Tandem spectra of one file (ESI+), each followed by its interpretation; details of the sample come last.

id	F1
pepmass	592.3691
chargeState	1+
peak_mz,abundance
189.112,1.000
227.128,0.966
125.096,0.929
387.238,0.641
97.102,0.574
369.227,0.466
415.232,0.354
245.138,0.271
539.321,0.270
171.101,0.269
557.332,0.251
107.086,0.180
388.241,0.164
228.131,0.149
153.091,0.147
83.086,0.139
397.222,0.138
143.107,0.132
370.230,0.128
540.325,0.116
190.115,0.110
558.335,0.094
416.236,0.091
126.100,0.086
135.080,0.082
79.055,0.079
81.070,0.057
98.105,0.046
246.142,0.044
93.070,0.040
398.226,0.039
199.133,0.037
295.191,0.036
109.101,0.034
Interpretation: Ion C29H54NO11+, likely [M+NH4]+ of C29H50O11; structure open. Retention 289 s.
Peak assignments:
- m/z 557.332 C29H49O10+ (H2O + NH3 lost)
- m/z 539.321 C29H47O9+ (2 H2O + NH3 lost)
- m/z 415.232 C21H35O8+ (C8H19NO3 lost)
- m/z 387.238 C20H35O7+
- m/z 369.227 C20H33O6+
- m/z 245.138 C12H21O5+
- m/z 227.128 C12H19O4+
- m/z 189.112 C9H17O4+
- m/z 171.101 C9H15O3+
- m/z 153.091 C9H13O2+
- m/z 143.107 C8H15O2+
- m/z 135.080 C9H11O+
- m/z 125.096 C8H13O+
- m/z 107.086 C8H11+
- m/z 97.102 C7H13+
- m/z 83.086 C6H11+
- m/z 81.070 C6H9+
- m/z 79.055 C6H7+

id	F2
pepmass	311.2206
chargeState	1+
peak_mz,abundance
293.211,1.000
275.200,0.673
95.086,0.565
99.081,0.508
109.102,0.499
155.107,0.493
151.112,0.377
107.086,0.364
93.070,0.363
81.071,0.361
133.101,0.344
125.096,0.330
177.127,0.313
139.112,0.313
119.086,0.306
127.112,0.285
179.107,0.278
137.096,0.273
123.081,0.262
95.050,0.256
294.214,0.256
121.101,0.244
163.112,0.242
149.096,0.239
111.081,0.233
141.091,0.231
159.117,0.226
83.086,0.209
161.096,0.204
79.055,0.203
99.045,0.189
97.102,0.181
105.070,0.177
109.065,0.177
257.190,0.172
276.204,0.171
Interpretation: Ion formula C18H31O4+; adduct and structure open. Retention 254 s.
Peak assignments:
- m/z 293.211 C18H29O3+ (H2O lost)
- m/z 275.200 C18H27O2+ (2 H2O lost)
- m/z 257.190 C18H25O+ (3 H2O lost)
- m/z 179.107 C11H15O2+ (C7H16O2 lost)
- m/z 177.127 C12H17O+ (C6H14O3 lost)
- m/z 163.112 C11H15O+ (C7H16O3 lost)
- m/z 161.096 C11H13O+ (C7H18O3 lost)
- m/z 159.117 C12H15+ (C6H16O4 lost)
- m/z 155.107 C9H15O2+ (C9H16O2 lost)
- m/z 151.112 C10H15O+ (C8H16O3 lost)
- m/z 149.096 C10H13O+ (C8H18O3 lost)
- m/z 141.091 C8H13O2+ (C10H18O2 lost)
- m/z 139.112 C9H15O+ (C9H16O3 lost)
- m/z 137.096 C9H13O+ (C9H18O3 lost)
- m/z 133.101 C10H13+ (C8H18O4 lost)
- m/z 127.112 C8H15O+ (C10H16O3 lost)
- m/z 125.096 C8H13O+ (C10H18O3 lost)
- m/z 123.081 C8H11O+ (C10H20O3 lost)
- m/z 121.101 C9H13+ (C9H18O4 lost)
- m/z 119.086 C9H11+ (C9H20O4 lost)
- m/z 111.081 C7H11O+
- m/z 109.102 C8H13+
- m/z 109.065 C7H9O+
- m/z 107.086 C8H11+
- m/z 105.070 C8H9+
- m/z 99.081 C6H11O+
- m/z 99.045 C5H7O2+
- m/z 97.102 C7H13+
- m/z 95.086 C7H11+
- m/z 95.050 C6H7O+
- m/z 93.070 C7H9+
- m/z 83.086 C6H11+
- m/z 81.071 C6H9+
- m/z 79.055 C6H7+

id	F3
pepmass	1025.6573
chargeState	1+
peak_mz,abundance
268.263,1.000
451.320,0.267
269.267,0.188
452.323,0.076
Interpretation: No confident match or formula. Retention 290 s.

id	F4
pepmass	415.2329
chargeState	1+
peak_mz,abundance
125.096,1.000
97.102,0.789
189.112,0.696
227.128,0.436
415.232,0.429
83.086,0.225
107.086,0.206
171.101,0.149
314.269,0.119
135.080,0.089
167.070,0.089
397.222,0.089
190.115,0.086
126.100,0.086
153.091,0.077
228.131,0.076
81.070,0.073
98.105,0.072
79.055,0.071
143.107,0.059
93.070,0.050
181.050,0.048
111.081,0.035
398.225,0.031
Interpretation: Ion formula C21H35O8+; adduct and structure open. Retention 244 s.
Peak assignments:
- m/z 415.232 C21H35O8+ (precursor)
- m/z 397.222 C21H33O7+ (H2O lost)
- m/z 227.128 C12H19O4+ (C9H16O4 lost)
- m/z 189.112 C9H17O4+
- m/z 181.050 C9H9O4+
- m/z 171.101 C9H15O3+
- m/z 167.070 C9H11O3+
- m/z 153.091 C9H13O2+
- m/z 143.107 C8H15O2+
- m/z 135.080 C9H11O+
- m/z 125.096 C8H13O+
- m/z 107.086 C8H11+
- m/z 97.102 C7H13+
- m/z 93.070 C7H9+
- m/z 83.086 C6H11+
- m/z 81.070 C6H9+
- m/z 79.055 C6H7+

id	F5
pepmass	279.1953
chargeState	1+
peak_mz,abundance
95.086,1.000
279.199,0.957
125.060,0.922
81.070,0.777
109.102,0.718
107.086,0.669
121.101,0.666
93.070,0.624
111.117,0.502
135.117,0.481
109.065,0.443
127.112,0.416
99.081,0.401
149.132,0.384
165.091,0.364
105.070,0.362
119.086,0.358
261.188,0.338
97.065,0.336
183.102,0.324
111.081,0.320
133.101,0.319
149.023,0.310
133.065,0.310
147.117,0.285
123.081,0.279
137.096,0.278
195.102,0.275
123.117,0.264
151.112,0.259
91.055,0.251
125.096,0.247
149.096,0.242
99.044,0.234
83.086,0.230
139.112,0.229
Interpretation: No annotation. Retention 279 s.

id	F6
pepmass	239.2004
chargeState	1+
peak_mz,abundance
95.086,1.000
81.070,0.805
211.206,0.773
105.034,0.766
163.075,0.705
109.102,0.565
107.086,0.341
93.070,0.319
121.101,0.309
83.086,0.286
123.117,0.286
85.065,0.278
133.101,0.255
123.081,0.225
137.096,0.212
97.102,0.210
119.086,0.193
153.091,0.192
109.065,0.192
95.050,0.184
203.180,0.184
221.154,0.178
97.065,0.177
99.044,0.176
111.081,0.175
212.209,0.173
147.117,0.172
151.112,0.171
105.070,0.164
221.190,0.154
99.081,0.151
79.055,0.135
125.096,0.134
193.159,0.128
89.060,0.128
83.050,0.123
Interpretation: Ion formula C15H27O2+; adduct and structure open. Retention 282 s.
Peak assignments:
- m/z 221.190 C15H25O+ (H2O lost)
- m/z 211.206 C14H27O+ (CO lost)
- m/z 203.180 C15H23+ (2 H2O lost)
- m/z 193.159 C13H21O+ (C2H6O lost)
- m/z 153.091 C9H13O2+ (C6H14 lost)
- m/z 151.112 C10H15O+ (C5H12O lost)
- m/z 137.096 C9H13O+ (C6H14O lost)
- m/z 125.096 C8H13O+ (C7H14O lost)
- m/z 123.117 C9H15+ (C6H12O2 lost)
- m/z 123.081 C8H11O+ (C7H16O lost)
- m/z 121.101 C9H13+ (C6H14O2 lost)
- m/z 119.086 C9H11+ (C6H16O2 lost)
- m/z 111.081 C7H11O+ (C8H16O lost)
- m/z 109.102 C8H13+ (C7H14O2 lost)
- m/z 109.065 C7H9O+ (C8H18O lost)
- m/z 107.086 C8H11+ (C7H16O2 lost)
- m/z 105.070 C8H9+ (C7H18O2 lost)
- m/z 99.081 C6H11O+ (C9H16O lost)
- m/z 99.044 C5H7O2+ (C10H20 lost)
- m/z 97.102 C7H13+ (C8H14O2 lost)
- m/z 97.065 C6H9O+ (C9H18O lost)
- m/z 95.086 C7H11+ (C8H16O2 lost)
- m/z 95.050 C6H7O+ (C9H20O lost)
- m/z 93.070 C7H9+ (C8H18O2 lost)
- m/z 85.065 C5H9O+ (C10H18O lost)
- m/z 83.086 C6H11+ (C9H16O2 lost)
- m/z 83.050 C5H7O+ (C10H20O lost)
- m/z 81.070 C6H9+ (C9H18O2 lost)
- m/z 79.055 C6H7+ (C9H20O2 lost)

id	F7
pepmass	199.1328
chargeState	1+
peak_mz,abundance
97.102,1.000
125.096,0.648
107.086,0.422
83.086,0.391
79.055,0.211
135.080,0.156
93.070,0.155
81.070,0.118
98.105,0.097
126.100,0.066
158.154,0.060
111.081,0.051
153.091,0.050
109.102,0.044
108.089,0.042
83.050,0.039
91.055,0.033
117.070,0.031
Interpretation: Ion formula C11H19O3+; adduct and structure open. Retention 242 s.
Peak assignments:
- m/z 153.091 C9H13O2+ (C2H6O lost)
- m/z 135.080 C9H11O+ (C2H8O2 lost)
- m/z 125.096 C8H13O+ (C3H6O2 lost)
- m/z 111.081 C7H11O+ (C4H8O2 lost)
- m/z 109.102 C8H13+ (C3H6O3 lost)
- m/z 107.086 C8H11+ (C3H8O3 lost)
- m/z 97.102 C7H13+ (C4H6O3 lost)
- m/z 93.070 C7H9+ (C4H10O3 lost)
- m/z 83.086 C6H11+ (C5H8O3 lost)
- m/z 81.070 C6H9+ (C5H10O3 lost)
- m/z 79.055 C6H7+ (C5H12O3 lost)
Possible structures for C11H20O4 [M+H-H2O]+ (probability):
- azelaic acid monoethyl ester, CCOC(=O)CCCCCCCC(=O)O (0.30)
- none of these (0.70)

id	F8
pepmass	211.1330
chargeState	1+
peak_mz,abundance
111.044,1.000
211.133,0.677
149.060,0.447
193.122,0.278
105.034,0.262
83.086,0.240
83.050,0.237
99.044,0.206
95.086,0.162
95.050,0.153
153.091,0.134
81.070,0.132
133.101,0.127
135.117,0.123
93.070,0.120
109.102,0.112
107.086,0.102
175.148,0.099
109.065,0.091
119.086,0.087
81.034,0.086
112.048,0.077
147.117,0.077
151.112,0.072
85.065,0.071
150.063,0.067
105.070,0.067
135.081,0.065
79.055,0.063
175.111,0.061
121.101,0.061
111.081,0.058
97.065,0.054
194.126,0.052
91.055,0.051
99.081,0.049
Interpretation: Ion formula C12H19O3+; adduct and structure open. Retention 252 s.
Peak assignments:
- m/z 211.133 C12H19O3+ (precursor)
- m/z 193.122 C12H17O2+ (H2O lost)
- m/z 175.111 C12H15O+ (2 H2O lost)
- m/z 153.091 C9H13O2+ (C3H6O lost)
- m/z 151.112 C10H15O+ (C2H4O2 lost)
- m/z 149.060 C9H9O2+ (C3H10O lost)
- m/z 147.117 C11H15+ (CH2O2 + H2O lost)
- m/z 135.117 C10H15+ (C2H4O3 lost)
- m/z 135.081 C9H11O+ (C3H8O2 lost)
- m/z 133.101 C10H13+ (C2H6O3 lost)
- m/z 121.101 C9H13+ (C3H6O3 lost)
- m/z 119.086 C9H11+ (C3H8O3 lost)
- m/z 111.081 C7H11O+ (C5H8O2 lost)
- m/z 111.044 C6H7O2+ (C6H12O lost)
- m/z 109.102 C8H13+ (C4H6O3 lost)
- m/z 109.065 C7H9O+ (C5H10O2 lost)
- m/z 107.086 C8H11+ (C4H8O3 lost)
- m/z 105.070 C8H9+ (C4H10O3 lost)
- m/z 105.034 C7H5O+ (C5H14O2 lost)
- m/z 99.081 C6H11O+ (C6H8O2 lost)
- m/z 99.044 C5H7O2+ (C7H12O lost)
- m/z 97.065 C6H9O+ (C6H10O2 lost)
- m/z 95.086 C7H11+ (C5H8O3 lost)
- m/z 95.050 C6H7O+ (C6H12O2 lost)
- m/z 93.070 C7H9+ (C5H10O3 lost)
- m/z 91.055 C7H7+ (C5H12O3 lost)
- m/z 85.065 C5H9O+ (C7H10O2 lost)
- m/z 83.086 C6H11+ (C6H8O3 lost)
- m/z 83.050 C5H7O+ (C7H12O2 lost)
- m/z 81.070 C6H9+ (C6H10O3 lost)
- m/z 81.034 C5H5O+ (C7H14O2 lost)
- m/z 79.055 C6H7+ (C6H12O3 lost)

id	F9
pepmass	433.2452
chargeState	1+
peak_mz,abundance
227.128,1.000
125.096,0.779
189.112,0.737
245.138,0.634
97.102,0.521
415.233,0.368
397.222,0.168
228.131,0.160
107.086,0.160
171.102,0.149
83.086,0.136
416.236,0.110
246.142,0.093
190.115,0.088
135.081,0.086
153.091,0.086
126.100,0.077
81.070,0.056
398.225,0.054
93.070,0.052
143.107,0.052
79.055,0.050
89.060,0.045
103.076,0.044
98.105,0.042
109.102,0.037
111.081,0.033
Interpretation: Tentative composition C21H37O9+. Retention 241 s.
Peak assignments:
- m/z 415.233 C21H35O8+ (H2O lost)
- m/z 397.222 C21H33O7+ (2 H2O lost)
- m/z 245.138 C12H21O5+ (C9H16O4 lost)
- m/z 227.128 C12H19O4+
- m/z 189.112 C9H17O4+
- m/z 171.102 C9H15O3+
- m/z 153.091 C9H13O2+
- m/z 143.107 C8H15O2+
- m/z 135.081 C9H11O+
- m/z 125.096 C8H13O+
- m/z 107.086 C8H11+
- m/z 103.076 C5H11O2+
- m/z 97.102 C7H13+
- m/z 93.070 C7H9+
- m/z 89.060 C4H9O2+
- m/z 83.086 C6H11+
- m/z 81.070 C6H9+
- m/z 79.055 C6H7+

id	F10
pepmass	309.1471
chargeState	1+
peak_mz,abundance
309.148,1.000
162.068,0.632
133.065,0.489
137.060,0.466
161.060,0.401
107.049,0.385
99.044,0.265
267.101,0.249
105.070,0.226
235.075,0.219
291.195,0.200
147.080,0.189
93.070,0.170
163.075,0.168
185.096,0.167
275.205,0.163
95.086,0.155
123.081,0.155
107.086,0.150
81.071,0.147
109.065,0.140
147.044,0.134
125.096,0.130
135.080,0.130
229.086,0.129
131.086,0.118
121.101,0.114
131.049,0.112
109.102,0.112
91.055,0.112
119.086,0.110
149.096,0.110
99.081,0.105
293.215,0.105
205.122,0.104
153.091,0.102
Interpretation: Ion formula C20H21O3+; adduct and structure open. Retention 261 s.
Peak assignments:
- m/z 309.148 C20H21O3+ (precursor)
- m/z 267.101 C17H15O3+ (C3H6 lost)
- m/z 235.075 C16H11O2+ (C4H10O lost)
- m/z 229.086 C14H13O3+ (C6H8 lost)
- m/z 205.122 C13H17O2+ (C7H4O lost)
- m/z 185.096 C13H13O+ (C7H8O2 lost)
- m/z 163.075 C10H11O2+ (C10H10O lost)
- m/z 162.068 C10H10O2+•
- m/z 161.060 C10H9O2+ (C10H12O lost)
- m/z 153.091 C9H13O2+ (C11H8O lost)
- m/z 149.096 C10H13O+ (C10H8O2 lost)
- m/z 147.080 C10H11O+ (C10H10O2 lost)
- m/z 147.044 C9H7O2+ (C11H14O lost)
- m/z 137.060 C8H9O2+ (C12H12O lost)
- m/z 135.080 C9H11O+ (C11H10O2 lost)
- m/z 133.065 C9H9O+ (C11H12O2 lost)
- m/z 131.086 C10H11+ (C10H10O3 lost)
- m/z 131.049 C9H7O+ (C11H14O2 lost)
- m/z 125.096 C8H13O+ (C12H8O2 lost)
- m/z 123.081 C8H11O+ (C12H10O2 lost)
- m/z 121.101 C9H13+ (C11H8O3 lost)
- m/z 119.086 C9H11+ (C11H10O3 lost)
- m/z 109.102 C8H13+
- m/z 109.065 C7H9O+
- m/z 107.086 C8H11+
- m/z 107.049 C7H7O+
- m/z 105.070 C8H9+
- m/z 99.081 C6H11O+
- m/z 99.044 C5H7O2+
- m/z 95.086 C7H11+
- m/z 93.070 C7H9+
- m/z 91.055 C7H7+
- m/z 81.071 C6H9+

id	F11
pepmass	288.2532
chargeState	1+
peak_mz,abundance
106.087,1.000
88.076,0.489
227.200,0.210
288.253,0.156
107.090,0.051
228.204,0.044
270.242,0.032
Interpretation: [M+H]+ of C16H33NO3: Lauryl diethanolamide, CCCCCCCCCCCC(=O)N(CCO)CCO, or an isomer much like it. Retention 293 s.
Peak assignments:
- m/z 288.253 C16H34NO3+ (precursor)
- m/z 227.200 C14H27O2+ (C2H7NO lost)
- m/z 106.087 C4H12NO2+ (C12H22O lost)
- m/z 88.076 C4H10NO+
Possible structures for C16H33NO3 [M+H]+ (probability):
- Lauryl diethanolamide, CCCCCCCCCCCC(=O)N(CCO)CCO (0.16)
- none of these (0.84)

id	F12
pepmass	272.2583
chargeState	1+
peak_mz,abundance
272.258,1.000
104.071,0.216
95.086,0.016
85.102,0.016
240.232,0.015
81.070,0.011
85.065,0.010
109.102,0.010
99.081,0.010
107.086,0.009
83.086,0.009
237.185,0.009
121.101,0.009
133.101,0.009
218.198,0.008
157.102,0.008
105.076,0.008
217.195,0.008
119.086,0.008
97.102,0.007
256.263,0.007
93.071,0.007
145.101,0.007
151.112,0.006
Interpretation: Ion formula C16H34NO2+; adduct and structure open. Retention 274 s.
Peak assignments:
- m/z 272.258 C16H34NO2+ (precursor)
- m/z 240.232 C15H30NO+ (CH4O lost)
- m/z 133.101 C10H13+ (C6H21NO2 lost)
- m/z 121.101 C9H13+ (C7H21NO2 lost)
- m/z 109.102 C8H13+ (C8H21NO2 lost)
- m/z 107.086 C8H11+ (C8H23NO2 lost)
- m/z 104.071 C4H10NO2+ (C12H24 lost)
- m/z 99.081 C6H11O+ (C10H23NO lost)
- m/z 95.086 C7H11+ (C9H23NO2 lost)
- m/z 85.102 C6H13+ (C10H21NO2 lost)
- m/z 85.065 C5H9O+ (C11H25NO lost)
- m/z 83.086 C6H11+ (C10H23NO2 lost)
- m/z 81.070 C6H9+ (C10H25NO2 lost)

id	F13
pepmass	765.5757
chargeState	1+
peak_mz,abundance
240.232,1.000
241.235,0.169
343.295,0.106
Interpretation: Unknown. Retention 257 s.

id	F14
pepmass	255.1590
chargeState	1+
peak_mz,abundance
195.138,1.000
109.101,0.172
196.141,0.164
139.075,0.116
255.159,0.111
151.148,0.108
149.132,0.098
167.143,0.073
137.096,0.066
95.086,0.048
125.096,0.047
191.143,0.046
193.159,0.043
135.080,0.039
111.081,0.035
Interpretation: Ion formula C14H23O4+; adduct and structure open. Retention 254 s.
Peak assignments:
- m/z 255.159 C14H23O4+ (precursor)
- m/z 195.138 C12H19O2+ (C2H4O2 lost)
- m/z 193.159 C13H21O+ (CH2O3 lost)
- m/z 191.143 C13H19O+ (CH2O2 + H2O lost)
- m/z 167.143 C11H19O+ (C3H4O3 lost)
- m/z 151.148 C11H19+ (C3H4O4 lost)
- m/z 149.132 C11H17+ (C3H6O4 lost)
- m/z 139.075 C8H11O2+ (C6H12O2 lost)
- m/z 137.096 C9H13O+ (C5H10O3 lost)
- m/z 125.096 C8H13O+ (C6H10O3 lost)
- m/z 109.101 C8H13+ (C6H10O4 lost)
- m/z 95.086 C7H11+ (C7H12O4 lost)

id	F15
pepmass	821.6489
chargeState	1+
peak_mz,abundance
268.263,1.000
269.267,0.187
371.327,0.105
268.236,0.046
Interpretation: Unassigned. Retention 293 s.

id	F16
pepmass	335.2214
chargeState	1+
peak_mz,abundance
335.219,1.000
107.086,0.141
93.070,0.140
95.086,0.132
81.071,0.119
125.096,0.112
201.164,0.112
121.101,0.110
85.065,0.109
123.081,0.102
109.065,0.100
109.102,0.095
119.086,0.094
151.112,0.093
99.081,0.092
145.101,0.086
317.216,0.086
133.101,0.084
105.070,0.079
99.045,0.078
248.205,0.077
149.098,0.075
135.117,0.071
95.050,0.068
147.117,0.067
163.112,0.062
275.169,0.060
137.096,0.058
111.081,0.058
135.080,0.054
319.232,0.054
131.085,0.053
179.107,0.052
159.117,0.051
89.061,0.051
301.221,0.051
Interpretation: No confident match or formula. Retention 288 s.

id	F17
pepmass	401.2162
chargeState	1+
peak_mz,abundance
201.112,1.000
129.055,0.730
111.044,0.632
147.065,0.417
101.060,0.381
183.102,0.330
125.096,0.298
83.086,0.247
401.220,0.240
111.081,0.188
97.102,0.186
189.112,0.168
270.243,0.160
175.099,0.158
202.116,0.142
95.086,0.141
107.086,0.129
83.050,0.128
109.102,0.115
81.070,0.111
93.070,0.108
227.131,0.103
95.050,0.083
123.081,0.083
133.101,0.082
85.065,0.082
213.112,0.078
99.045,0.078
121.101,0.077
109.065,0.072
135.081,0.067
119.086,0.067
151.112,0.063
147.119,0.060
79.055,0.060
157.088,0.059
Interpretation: Ion formula C20H33O8+; adduct and structure open. Retention 287 s.
Peak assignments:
- m/z 401.220 C20H33O8+ (precursor)
- m/z 213.112 C11H17O4+ (C9H16O4 lost)
- m/z 201.112 C10H17O4+
- m/z 189.112 C9H17O4+
- m/z 183.102 C10H15O3+
- m/z 151.112 C10H15O+
- m/z 147.065 C6H11O4+
- m/z 135.081 C9H11O+
- m/z 133.101 C10H13+
- m/z 129.055 C6H9O3+
- m/z 125.096 C8H13O+
- m/z 123.081 C8H11O+
- m/z 121.101 C9H13+
- m/z 119.086 C9H11+
- m/z 111.081 C7H11O+
- m/z 111.044 C6H7O2+
- m/z 109.102 C8H13+
- m/z 109.065 C7H9O+
- m/z 107.086 C8H11+
- m/z 101.060 C5H9O2+
- m/z 99.045 C5H7O2+
- m/z 97.102 C7H13+
- m/z 95.086 C7H11+
- m/z 95.050 C6H7O+
- m/z 93.070 C7H9+
- m/z 85.065 C5H9O+
- m/z 83.086 C6H11+
- m/z 83.050 C5H7O+
- m/z 81.070 C6H9+
- m/z 79.055 C6H7+

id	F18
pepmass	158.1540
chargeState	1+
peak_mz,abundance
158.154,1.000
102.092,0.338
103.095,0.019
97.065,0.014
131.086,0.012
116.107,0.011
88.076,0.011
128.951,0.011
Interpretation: Ion C9H20NO+, likely [M+H]+ of C9H19NO; structure open. Retention 243 s.
Peak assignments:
- m/z 158.154 C9H20NO+ (precursor)
- m/z 102.092 C5H12NO+ (C4H8 lost)

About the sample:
Species: Homo sapiens
MS platform: Q Exactive
Preparation in this study: Skin swabs extracted and analysed by untargeted LC-MS/MS on a Q Exactive.
Material: skin swab
Study: MS Person Group 2
Repository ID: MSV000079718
